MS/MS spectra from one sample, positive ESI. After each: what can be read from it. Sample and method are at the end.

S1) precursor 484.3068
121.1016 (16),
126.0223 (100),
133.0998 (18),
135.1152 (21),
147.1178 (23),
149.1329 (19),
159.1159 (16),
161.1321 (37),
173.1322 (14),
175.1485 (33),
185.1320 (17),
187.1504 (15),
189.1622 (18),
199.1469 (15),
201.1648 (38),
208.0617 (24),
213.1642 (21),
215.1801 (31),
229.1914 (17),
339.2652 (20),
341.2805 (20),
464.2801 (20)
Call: Best ion formula, uncertain: C26H46NO5S+. This ion alone may not settle the call. Estimated probability 0.77. tR 5.0 min.
Peak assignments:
m/z 121.1016 C9H13+
m/z 126.0223 C2H8NO3S+
m/z 147.1178 C11H15+
m/z 149.1329 C11H17+
m/z 159.1159 C12H15+
m/z 161.1321 C12H17+
m/z 173.1322 C13H17+
m/z 175.1485 C13H19+
m/z 185.1320 C14H17+
m/z 187.1504 C11H23S+
m/z 199.1469 C15H19+
m/z 201.1648 C15H21+
m/z 208.0617 C10H10NO4+
m/z 213.1642 C16H21+
m/z 215.1801 C16H23+

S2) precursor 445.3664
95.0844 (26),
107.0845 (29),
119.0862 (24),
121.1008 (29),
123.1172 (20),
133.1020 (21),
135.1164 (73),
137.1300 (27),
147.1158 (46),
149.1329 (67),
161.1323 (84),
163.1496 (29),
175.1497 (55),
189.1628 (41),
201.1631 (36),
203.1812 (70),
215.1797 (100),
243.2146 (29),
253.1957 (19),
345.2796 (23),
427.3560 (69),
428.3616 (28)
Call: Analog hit: 5beta-Cholestane-3alpha,7alpha,26-triol | CC(CO)CCCC(C)C1CCC2C3C(O)CC4CC(O)CCC4(C)C3CCC12C | [M+H-H2O]+ | delta +42.0106 | +C2H2O. Ion formula C29H49O3+. The link is tentative. tR 7.0 min.
Peak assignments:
m/z 95.0844 C7H11+
m/z 107.0845 C8H11+
m/z 119.0862 C9H11+
m/z 121.1008 C9H13+
m/z 123.1172 C9H15+
m/z 133.1020 C10H13+
m/z 135.1164 C10H15+
m/z 147.1158 C11H15+
m/z 149.1329 C11H17+
m/z 161.1323 C12H17+
m/z 163.1496 C12H19+
m/z 175.1497 C13H19+
m/z 189.1628 C14H21+
m/z 201.1631 C15H21+
m/z 203.1812 C15H23+
m/z 215.1797 C16H23+
m/z 345.2796 C23H37O2+
m/z 427.3560 C29H47O2+

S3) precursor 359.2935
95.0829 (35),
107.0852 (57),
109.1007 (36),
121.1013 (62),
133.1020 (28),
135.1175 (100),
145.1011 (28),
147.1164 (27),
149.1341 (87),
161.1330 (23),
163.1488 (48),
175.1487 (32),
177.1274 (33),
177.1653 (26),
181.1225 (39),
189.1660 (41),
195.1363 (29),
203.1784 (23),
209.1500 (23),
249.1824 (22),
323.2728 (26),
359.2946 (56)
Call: The ion is C24H39O2+. Class: Steroids and steroid derivatives. Estimated probability 1.00. tR 6.2 min.
Peak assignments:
m/z 107.0852 C8H11+
m/z 109.1007 C8H13+
m/z 121.1013 C9H13+
m/z 133.1020 C10H13+
m/z 135.1175 C10H15+
m/z 145.1011 C11H13+
m/z 147.1164 C11H15+
m/z 161.1330 C12H17+
m/z 163.1488 C12H19+
m/z 175.1487 C13H19+
m/z 177.1274 C12H17O+
m/z 177.1653 C13H21+
m/z 181.1225 C11H17O2+
m/z 203.1784 C15H23+
m/z 323.2728 C24H35+
m/z 359.2946 C24H39O2+ precursor

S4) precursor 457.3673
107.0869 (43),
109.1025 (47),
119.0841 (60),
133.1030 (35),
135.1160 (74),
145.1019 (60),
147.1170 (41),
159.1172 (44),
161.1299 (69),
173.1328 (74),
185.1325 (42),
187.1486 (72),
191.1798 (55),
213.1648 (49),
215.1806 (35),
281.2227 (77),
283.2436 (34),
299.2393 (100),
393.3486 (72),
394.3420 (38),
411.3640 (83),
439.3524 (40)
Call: The ion is C30H49O3+. Estimated probability 1.00. tR 6.9 min.
Peak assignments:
m/z 107.0869 C8H11+
m/z 109.1025 C8H13+
m/z 135.1160 C10H15+
m/z 145.1019 C11H13+
m/z 147.1170 C11H15+
m/z 159.1172 C12H15+
m/z 173.1328 C13H17+
m/z 185.1325 C14H17+
m/z 187.1486 C14H19+
m/z 191.1798 C14H23+
m/z 213.1648 C16H21+
m/z 215.1806 C16H23+
m/z 283.2436 C21H31+
m/z 299.2393 C21H31O+
m/z 411.3640 C29H47O+

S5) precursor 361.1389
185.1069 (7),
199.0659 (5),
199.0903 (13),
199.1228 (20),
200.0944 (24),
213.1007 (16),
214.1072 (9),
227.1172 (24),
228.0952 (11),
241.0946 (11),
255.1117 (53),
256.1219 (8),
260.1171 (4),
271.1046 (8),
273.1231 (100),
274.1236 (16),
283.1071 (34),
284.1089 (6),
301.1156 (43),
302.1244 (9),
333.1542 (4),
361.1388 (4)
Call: C18H21N2O6+; most likely C18H20N2O6 as [M+H]+. No structure assigned. Estimated probability 0.93. tR 3.1 min.
Possible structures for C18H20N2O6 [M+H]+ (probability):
CC1=C(CCC(=O)O)C(=Cc2[nH]c(C=O)c(C)c2CCC(=O)O)NC1=O (in silico), p=9%
Cc1c(-c2[nH]c(C=O)c(CCC(=O)O)c2C)[nH]c(C=O)c1CCC(=O)O (in silico), p=3%
Cc1c(C=O)[nH]c(-c2[nH]c(C=O)c(C)c2CCC(=O)O)c1CCC(=O)O (in silico), p=3%
none of these, p=85%
Peak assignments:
m/z 185.1069 C12H13N2+
m/z 199.1228 C13H15N2+
m/z 214.1072 C10H16NO4+
m/z 227.1172 C14H15N2O+
m/z 255.1117 C15H15N2O2+
m/z 273.1231 C15H17N2O3+
m/z 283.1071 C16H15N2O3+
m/z 361.1388 C18H21N2O6+ precursor

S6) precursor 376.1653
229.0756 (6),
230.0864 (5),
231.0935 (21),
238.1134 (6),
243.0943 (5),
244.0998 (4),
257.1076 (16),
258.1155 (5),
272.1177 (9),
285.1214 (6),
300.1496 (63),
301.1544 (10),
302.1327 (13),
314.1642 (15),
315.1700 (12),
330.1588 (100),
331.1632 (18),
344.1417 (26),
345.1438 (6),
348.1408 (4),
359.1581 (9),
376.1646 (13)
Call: C19H23FN3O4+; most likely C19H22FN3O4 as [M+H]+. No structure assigned. Class: Quinolines and derivatives. Estimated probability 0.98. tR 4.1 min.
Possible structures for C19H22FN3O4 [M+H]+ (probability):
CC[N+]1([O-])CCN(c2cc3c(cc2F)c(=O)c(C(=O)O)cn3C2CC2)CC1, p=38%
CC1CCc2c(N3CC[N+](C)([O-])CC3)c(F)cc3c(=O)c(C(=O)O)cn1c23 (in silico), p=4%
none of these, p=58%
Peak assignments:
m/z 229.0756 C16H9N2+
m/z 243.0943 C14H12FN2O+
m/z 300.1496 C17H19FN3O+
m/z 315.1700 C18H23N2O3+
m/z 344.1417 C18H19FN3O3+
m/z 376.1646 C19H23FN3O4+ precursor

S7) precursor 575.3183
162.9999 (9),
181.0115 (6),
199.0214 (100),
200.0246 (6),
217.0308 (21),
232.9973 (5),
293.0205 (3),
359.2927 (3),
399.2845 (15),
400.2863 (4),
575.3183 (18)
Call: The ion is C30H48NaO9+. Class: Steroids and steroid derivatives. Estimated probability 0.98. tR 5.5 min.
Peak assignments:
m/z 162.9999 C6H4NaO4+
m/z 181.0115 C6H6NaO5+
m/z 199.0214 C6H8NaO6+
m/z 217.0308 C6H10NaO7+
m/z 399.2845 C24H40NaO3+
m/z 575.3183 C30H48NaO9+ precursor

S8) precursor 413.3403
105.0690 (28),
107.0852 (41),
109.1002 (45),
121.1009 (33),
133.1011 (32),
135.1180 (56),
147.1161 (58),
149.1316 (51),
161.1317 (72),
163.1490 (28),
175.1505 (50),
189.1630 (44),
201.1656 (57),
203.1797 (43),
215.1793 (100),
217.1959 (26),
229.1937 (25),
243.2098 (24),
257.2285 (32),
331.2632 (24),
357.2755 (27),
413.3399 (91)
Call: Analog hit: 5beta-Cholestane-3alpha,7alpha,26-triol | CC(CO)CCCC(C)C1CCC2C3C(O)CC4CC(O)CCC4(C)C3CCC12C | [M+H-2H2O]+ | delta +27.9949 | +CO. That gives C28H45O2+. tR 6.6 min.
Peak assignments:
m/z 105.0690 C8H9+
m/z 107.0852 C8H11+
m/z 109.1002 C8H13+
m/z 121.1009 C9H13+
m/z 133.1011 C10H13+
m/z 135.1180 C10H15+
m/z 147.1161 C11H15+
m/z 149.1316 C11H17+
m/z 161.1317 C12H17+
m/z 163.1490 C12H19+
m/z 189.1630 C14H21+
m/z 201.1656 C15H21+
m/z 203.1797 C15H23+
m/z 215.1793 C16H23+
m/z 217.1959 C16H25+
m/z 229.1937 C17H25+
m/z 243.2098 C18H27+
m/z 257.2285 C19H29+
m/z 331.2632 C22H35O2+
m/z 413.3399 C28H45O2+ precursor

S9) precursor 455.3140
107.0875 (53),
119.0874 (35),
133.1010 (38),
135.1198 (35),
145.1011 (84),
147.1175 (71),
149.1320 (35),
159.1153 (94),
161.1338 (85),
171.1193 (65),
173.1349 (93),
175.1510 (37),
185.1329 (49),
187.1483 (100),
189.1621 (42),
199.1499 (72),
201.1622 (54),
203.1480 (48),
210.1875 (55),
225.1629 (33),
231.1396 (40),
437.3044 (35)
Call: The ion is C29H43O4+. Estimated probability 0.99. tR 5.3 min.
Peak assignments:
m/z 133.1010 C10H13+
m/z 145.1011 C11H13+
m/z 147.1175 C11H15+
m/z 149.1320 C11H17+
m/z 161.1338 C12H17+
m/z 185.1329 C14H17+
m/z 187.1483 C14H19+
m/z 199.1499 C15H19+
m/z 225.1629 C17H21+
m/z 231.1396 C15H19O2+
m/z 437.3044 C29H41O3+

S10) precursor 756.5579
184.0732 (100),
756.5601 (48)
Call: C42H79NO8P+; most likely C42H78NO8P as [M+H]+. No structure assigned. Class: Glycerophospholipids. Estimated probability 0.98. tR 8.2 min.
Peak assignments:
m/z 184.0732 C5H15NO4P+
m/z 756.5601 C42H79NO8P+ precursor

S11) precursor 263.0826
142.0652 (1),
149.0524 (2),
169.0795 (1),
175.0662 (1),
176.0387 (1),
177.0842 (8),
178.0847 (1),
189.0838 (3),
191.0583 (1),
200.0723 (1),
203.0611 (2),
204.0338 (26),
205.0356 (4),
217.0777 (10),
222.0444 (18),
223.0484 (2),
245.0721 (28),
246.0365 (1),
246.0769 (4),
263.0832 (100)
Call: C13H12FN2O3+; most likely C13H11FN2O3 as [M+H]+. No structure assigned. Class: Quinolines and derivatives. Estimated probability 0.99. tR 3.5 min.
Possible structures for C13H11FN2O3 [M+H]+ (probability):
Nc1cc2c(cc1F)c(=O)c(C(=O)O)cn2C1CC1, p=38%
none of these, p=62%
Peak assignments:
m/z 149.0524 C8H6FN2+
m/z 189.0838 C11H10FN2+
m/z 203.0611 C11H8FN2O+
m/z 217.0777 C12H10FN2O+
m/z 245.0721 C13H10FN2O2+
m/z 263.0832 C13H12FN2O3+ precursor

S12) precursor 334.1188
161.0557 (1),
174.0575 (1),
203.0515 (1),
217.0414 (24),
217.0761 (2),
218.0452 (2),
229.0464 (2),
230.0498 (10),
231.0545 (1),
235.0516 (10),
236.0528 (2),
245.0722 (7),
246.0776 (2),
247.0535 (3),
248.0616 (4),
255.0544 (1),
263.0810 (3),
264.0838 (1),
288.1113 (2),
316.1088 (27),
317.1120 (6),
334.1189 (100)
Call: C16H17FN3O4+; most likely C16H16FN3O4 as [M+H]+. No structure assigned. Class: Quinolines and derivatives. Estimated probability 0.96. tR 3.5 min.
Possible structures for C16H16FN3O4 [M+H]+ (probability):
O=CNCCNc1cc2c(cc1F)c(=O)c(C(=O)O)cn2C1CC1 (in silico), p=11%
CCn1cc(C(=O)O)c(=O)c2cc(F)c(N3CCNC(=O)C3)cc21, p=4%
none of these, p=85%
Peak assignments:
m/z 174.0575 C7H9FNO3+
m/z 203.0515 C12H8FO2+
m/z 247.0535 C12H8FN2O3+
m/z 248.0616 C15H7FN3+
m/z 316.1088 C16H15FN3O3+
m/z 334.1189 C16H17FN3O4+ precursor

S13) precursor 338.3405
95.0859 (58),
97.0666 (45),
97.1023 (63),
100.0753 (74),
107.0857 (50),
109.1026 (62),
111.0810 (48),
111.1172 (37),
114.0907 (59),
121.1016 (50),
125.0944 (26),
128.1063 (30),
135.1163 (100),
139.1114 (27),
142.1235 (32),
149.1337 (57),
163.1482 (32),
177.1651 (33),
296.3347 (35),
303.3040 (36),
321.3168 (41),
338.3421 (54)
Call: Level 3: C22H43NO | [M+H]+ | FA 22:1 amide or isomer. (fatty acid amide). tR 8.3 min.
Peak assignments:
m/z 95.0859 C7H11+
m/z 97.1023 C7H13+
m/z 100.0753 C5H10NO+
m/z 107.0857 C8H11+
m/z 109.1026 C8H13+
m/z 111.1172 C8H15+
m/z 114.0907 C6H12NO+
m/z 121.1016 C9H13+
m/z 128.1063 C7H14NO+
m/z 135.1163 C10H15+
m/z 139.1114 C9H15O+
m/z 142.1235 C8H16NO+
m/z 149.1337 C11H17+
m/z 163.1482 C12H19+
m/z 177.1651 C13H21+
m/z 303.3040 C22H39+
m/z 321.3168 C22H41O+
m/z 338.3421 C22H44NO+ precursor

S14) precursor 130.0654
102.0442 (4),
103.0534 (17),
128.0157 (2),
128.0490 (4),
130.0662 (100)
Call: The ion is C9H8N+. Estimated probability 1.00. tR 0.7 min.
Peak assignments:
m/z 103.0534 C8H7+
m/z 130.0662 C9H8N+ precursor

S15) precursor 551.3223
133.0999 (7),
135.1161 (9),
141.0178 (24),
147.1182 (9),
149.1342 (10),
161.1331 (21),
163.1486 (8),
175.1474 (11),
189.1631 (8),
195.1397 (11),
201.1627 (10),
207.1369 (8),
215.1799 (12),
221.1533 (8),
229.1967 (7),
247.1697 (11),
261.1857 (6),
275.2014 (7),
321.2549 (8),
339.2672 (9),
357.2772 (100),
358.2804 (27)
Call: The ion is C30H47O9+. Class: Steroids and steroid derivatives. Estimated probability 1.00. tR 5.3 min.
Peak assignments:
m/z 135.1161 C10H15+
m/z 141.0178 C6H5O4+
m/z 147.1182 C11H15+
m/z 161.1331 C12H17+
m/z 163.1486 C12H19+
m/z 175.1474 C13H19+
m/z 189.1631 C14H21+
m/z 195.1397 C12H19O2+
m/z 201.1627 C15H21+
m/z 207.1369 C13H19O2+
m/z 215.1799 C16H23+
m/z 221.1533 C14H21O2+
m/z 229.1967 C17H25+
m/z 247.1697 C16H23O2+
m/z 261.1857 C17H25O2+
m/z 275.2014 C18H27O2+
m/z 339.2672 C24H35O+
m/z 357.2772 C24H37O2+

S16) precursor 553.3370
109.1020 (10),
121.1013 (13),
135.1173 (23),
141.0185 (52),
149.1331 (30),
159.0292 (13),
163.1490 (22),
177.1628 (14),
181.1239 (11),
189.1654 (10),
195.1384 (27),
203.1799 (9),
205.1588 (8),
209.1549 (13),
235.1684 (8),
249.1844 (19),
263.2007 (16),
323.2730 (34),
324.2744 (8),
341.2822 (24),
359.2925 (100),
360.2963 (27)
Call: Level 2: Lithocholic acid 3-glucuronide | C30H48O9 | [M+H]+ | CC(CCC(=O)O)C1CCC2C3CCC4CC(OC5OC(C(=O)O)C(O)C(O)C5O)CCC4(C)C3CCC12C A positional isomer or stereoisomer could give the same spectrum. Compound class: Lipids and lipid-like molecules / Steroids and steroid derivatives. tR 5.4 min.
Peak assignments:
m/z 109.1020 C8H13+
m/z 121.1013 C9H13+
m/z 135.1173 C10H15+
m/z 141.0185 C6H5O4+
m/z 149.1331 C11H17+
m/z 159.0292 C6H7O5+
m/z 163.1490 C12H19+
m/z 177.1628 C13H21+
m/z 181.1239 C11H17O2+
m/z 189.1654 C14H21+
m/z 195.1384 C12H19O2+
m/z 203.1799 C15H23+
m/z 205.1588 C14H21O+
m/z 209.1549 C13H21O2+
m/z 235.1684 C15H23O2+
m/z 249.1844 C16H25O2+
m/z 263.2007 C17H27O2+
m/z 323.2730 C24H35+
m/z 341.2822 C24H37O+
m/z 359.2925 C24H39O2+

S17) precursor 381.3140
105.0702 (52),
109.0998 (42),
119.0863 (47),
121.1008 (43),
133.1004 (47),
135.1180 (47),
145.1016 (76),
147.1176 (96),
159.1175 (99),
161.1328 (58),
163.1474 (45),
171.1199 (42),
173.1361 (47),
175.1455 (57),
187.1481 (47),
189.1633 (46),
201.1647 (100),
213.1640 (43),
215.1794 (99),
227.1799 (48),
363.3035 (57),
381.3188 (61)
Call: Best ion formula, uncertain: C27H41O+. Estimated probability 0.56. tR 6.9 min.
Peak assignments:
m/z 105.0702 C8H9+
m/z 119.0863 C9H11+
m/z 121.1008 C9H13+
m/z 133.1004 C10H13+
m/z 135.1180 C10H15+
m/z 145.1016 C11H13+
m/z 147.1176 C11H15+
m/z 159.1175 C12H15+
m/z 161.1328 C12H17+
m/z 163.1474 C12H19+
m/z 187.1481 C14H19+
m/z 189.1633 C14H21+
m/z 201.1647 C15H21+
m/z 213.1640 C16H21+
m/z 215.1794 C16H23+
m/z 227.1799 C17H23+
m/z 363.3035 C27H39+
m/z 381.3188 C27H41O+ precursor

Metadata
Source given for the study: animalia
MS platform: maXis
Preparation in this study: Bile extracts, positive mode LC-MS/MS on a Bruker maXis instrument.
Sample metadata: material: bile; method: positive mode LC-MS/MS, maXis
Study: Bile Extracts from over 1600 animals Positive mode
Keywords: Bile Acids, Animals, Bile Salts
